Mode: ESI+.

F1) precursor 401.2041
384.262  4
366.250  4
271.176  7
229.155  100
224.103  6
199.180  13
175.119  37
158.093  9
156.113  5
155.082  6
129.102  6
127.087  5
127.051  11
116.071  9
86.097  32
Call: Ion C17H29N4O7+, likely [M+H]+ of C17H28N4O7; structure open. Estimated probability 0.98. It comes off at 111 s.
Peak formulas, by exact mass: 271.176: C12H23N4O3+ | 229.155: C11H21N2O3+ | 224.103: C10H14N3O3+ | 199.180: C11H23N2O+ | 175.119: C6H15N4O2+ | 158.093: C6H12N3O2+ | 156.113: C7H14N3O+ | 155.082: C7H11N2O2+ | 129.102: C6H13N2O+ | 127.087: C6H11N2O+ | 127.051: C5H7N2O2+ | 116.071: C5H10NO2+ | 86.097: C5H12N+

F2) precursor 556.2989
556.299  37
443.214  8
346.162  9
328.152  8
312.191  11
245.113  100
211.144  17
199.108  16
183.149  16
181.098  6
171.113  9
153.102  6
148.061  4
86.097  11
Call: Ion C25H42N5O9+, likely [M+H]+ of C25H41N5O9; structure open. Estimated probability 0.96. It comes off at 109 s.
Peak formulas, by exact mass: 556.299: C25H42N5O9+ (precursor) | 443.214: C19H31N4O8+ | 346.162: C14H24N3O7+ | 312.191: C15H26N3O4+ | 245.113: C10H17N2O5+ | 211.144: C11H19N2O2+ | 199.108: C9H15N2O3+ | 183.149: C10H19N2O+ | 181.098: C9H13N2O2+ | 171.113: C8H15N2O2+ | 153.102: C8H13N2O+ | 148.061: C5H10NO4+ | 86.097: C5H12N+

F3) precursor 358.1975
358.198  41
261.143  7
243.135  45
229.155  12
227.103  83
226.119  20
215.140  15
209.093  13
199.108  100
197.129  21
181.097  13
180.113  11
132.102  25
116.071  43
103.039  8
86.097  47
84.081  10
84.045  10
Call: Ion C16H28N3O6+, likely [M+H]+ of C16H27N3O6; structure open. Estimated probability 0.99. It comes off at 110 s.
Peak formulas, by exact mass: 358.198: C16H28N3O6+ (precursor) | 243.135: C11H19N2O4+ | 229.155: C11H21N2O3+ | 227.103: C10H15N2O4+ | 226.119: C10H16N3O3+ | 215.140: C10H19N2O3+ | 209.093: C10H13N2O3+ | 199.108: C9H15N2O3+ | 197.129: C10H17N2O2+ | 181.097: C9H13N2O2+ | 180.113: C9H14N3O+ | 132.102: C6H14NO2+ | 116.071: C5H10NO2+ | 103.039: C4H7O3+ | 86.097: C5H12N+ | 84.081: C5H10N+ | 84.045: C4H6NO+

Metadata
Species: Bacillus subtilis
Mass spectrometer: Q Exactive
Title: Bacillus-Fungus interaction IV
Repository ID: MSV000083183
